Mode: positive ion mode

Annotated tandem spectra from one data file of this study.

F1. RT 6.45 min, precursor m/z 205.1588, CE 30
55.9351:3 95.0860:5[C7H11+] 107.0859:4[C8H11+ loss of C6H10O] 111.0807:9[C7H11O+ loss of C7H10] 121.1013:5[C9H13+ loss of C5H8O] 128.9508:4 135.0804:7[C9H11O+ loss of C5H10] 145.1012:5[C11H13+ loss of C3H8O] 146.9613:6 147.1168:6[C11H15+ loss of C3H6O] 149.0961:4[C10H13O+ loss of C4H8] 176.9718:4 194.9825:5 205.1587:100[C14H21O+ precursor]
Annotation: The ion is C14H21O+.
Chance of each structure for C14H20O [M+H]+: 0.07 CC12CCC(=O)C=C1CC1C(C2)C1(C)C | 0.04 4a,5,6,7-tetramethyl-3,4,5,6-tetrahydronaphthalen-2-one, CC1=CC2=CC(=O)CCC2(C)C(C)C1C | 0.03 5,9-dimethyl-2-methylidenetricyclo[6.3.0.01,5]undecan-3-one, C=C1C(=O)CC2(C)CCC3C(C)CCC132 | 0.86 none of these

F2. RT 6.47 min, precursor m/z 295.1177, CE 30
85.0290:5[C4H5O2+] 97.0289:11[C5H5O2+] 99.0444:3 107.0860:4[C8H11+] 127.0392:5[C6H7O3+] 133.0650:100[C9H9O+] 151.0754:5[C9H11O2+] 209.2045:4 209.2059:4 221.1174:6[C13H17O3+ loss of C2H2O3] 295.1176:6[C15H19O6+ precursor]
Annotation: The ion is C15H19O6+.

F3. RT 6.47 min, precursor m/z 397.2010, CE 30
119.0858:100[C9H11+] 397.2016:10[C24H29O5+ precursor]
Annotation: The ion is C24H29O5+.

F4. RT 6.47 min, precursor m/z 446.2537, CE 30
69.0342:5[C4H5O+] 107.0859:10[C8H11+] 119.0858:100[C9H11+] 129.0548:3 135.0806:28[C9H11O+] 281.1384:6[C15H21O5+] 415.2115:25 446.2540:3[C25H36NO6+ precursor]
Annotation: Ion C25H36NO6+, likely [M+NH4]+ of C25H32O6; structure open.
Chance of each structure for C25H32O6 [M+NH4]+: 0.13 Cc1ccc(C2OC(C(O)CO)C3OC(c4ccc(C)c(C)c4)OC(C)C3O2)cc1C | 0.09 Cc1ccc(C2OC3COC(c4ccc(C(C)C)cc4)OC3C(C(O)CO)O2)cc1C | 0.05 Cc1ccc(C2OCC3OC(c4ccc(C(C)C)cc4)OC(C(O)CO)C3O2)cc1C | 0.73 none of these

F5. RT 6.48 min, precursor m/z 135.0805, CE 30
79.0549:5[C6H7+ loss of C3H4O] 91.0548:16[C7H7+ loss of C2H4O] 105.0703:16[C8H9+ loss of CH2O] 107.0860:100[C8H11+ loss of CO] 109.0652:7[C7H9O+ loss of C2H2] 119.0606:3 135.0806:6[C9H11O+ precursor]
Annotation: The ion is C9H11O+.

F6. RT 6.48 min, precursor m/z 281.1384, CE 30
57.0342:14[C3H5O+] 61.0291:12[C2H5O2+] 69.0342:41[C4H5O+] 81.0341:6[C5H5O+] 83.0498:13[C5H7O+] 85.0290:16[C4H5O2+] 91.0395:10[C3H7O3+] 99.0445:4 107.0859:56[C8H11+] 111.0444:10[C6H7O2+] 119.0858:9[C9H11+] 129.0548:11[C6H9O3+] 135.0805:100[C9H11O+] 147.0652:9[C6H11O4+]
Annotation: The ion is C15H21O5+.
Chance of each structure for C15H22O6 [M+H-H2O]+: 0.27 Cc1ccc(C2OC(CO)C(O)C(C(O)CO)O2)cc1C | 0.09 Cc1ccc(C2OCC(O)C(C(O)C(O)CO)O2)cc1C | 0.07 Cc1ccc(C2OCC(O)C(C(O)C(O)CO)O2)c(C)c1 | 0.57 none of these

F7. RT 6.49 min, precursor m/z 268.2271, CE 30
55.0186:20[C3H3O+] 55.0550:18[C4H7+] 67.0549:24[C5H7+] 81.0705:23[C6H9+] 85.1017:52[C6H13+] 95.0860:26[C7H11+] 107.0859:19[C8H11+] 113.0963:100[C7H13O+] 121.1013:22[C9H13+] 125.0963:78[C8H13O+] 155.1066:29[C9H15O2+] 233.1898:21[C16H25O+ loss of H2O + NH3] 251.2005:83[C16H27O2+ loss of NH3] 268.2272:24[C16H30NO2+ precursor]
Annotation: The ion is C16H30NO2+.

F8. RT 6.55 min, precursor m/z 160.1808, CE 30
55.9351:4 72.0814:100[C4H10N+ loss of C4H12N2] 72.9377:5 89.1078:3 90.9482:3 113.9639:5 126.1278:14 131.9743:14 133.9899:4 149.9848:12 160.1807:9[C8H22N3+ precursor]
Annotation: The ion is C8H22N3+. Likely class: Organonitrogen compounds.

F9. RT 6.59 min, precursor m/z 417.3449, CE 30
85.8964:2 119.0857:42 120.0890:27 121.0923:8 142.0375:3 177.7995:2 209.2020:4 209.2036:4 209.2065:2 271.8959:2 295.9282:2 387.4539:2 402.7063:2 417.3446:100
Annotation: Unassigned.

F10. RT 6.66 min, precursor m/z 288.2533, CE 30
57.0706:6[C4H9+] 70.0658:11[C4H8N+] 71.0861:3[C5H11+] 88.0762:56[C4H10NO+] 106.0866:100[C4H12NO2+] 227.2003:24[C14H27O2+ loss of C2H7NO] 270.2422:4 288.2529:27[C16H34NO3+ precursor]
Annotation: [M+H]+ of Lauryl diethanolamide (C16H33NO3); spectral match. CCCCCCCCCCCC(=O)N(CCO)CCO The spectrum does not place double bonds or branches.

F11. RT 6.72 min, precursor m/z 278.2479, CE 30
67.0549:61[C5H7+] 81.0704:97[C6H9+] 93.0703:29[C7H9+] 95.0860:100[C7H11+] 109.1014:50[C8H13+] 123.1169:27[C9H15+] 135.1168:25[C10H15+] 137.1324:23[C10H17+] 149.1325:27[C11H17+] 163.1481:23[C12H19+] 173.1325:24 243.2104:59 261.2210:84 278.2475:60[C18H32NO+ precursor]
Annotation: The ion is C18H32NO+.

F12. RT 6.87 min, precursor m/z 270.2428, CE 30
57.0706:100[C4H9+] 67.0549:39[C5H7+] 69.0705:76[C5H9+] 81.0704:61[C6H9+] 83.0861:72[C6H11+] 95.0860:90[C7H11+] 97.1016:57[C7H13+] 109.1015:59[C8H13+] 113.0963:35[C7H13O+] 127.1118:68[C8H15O+] 133.1012:39[C10H13+] 217.1949:77[C16H25+ loss of 2 H2O + NH3] 235.2052:73 270.2424:54[C16H32NO2+ precursor]
Annotation: The ion is C16H32NO2+.
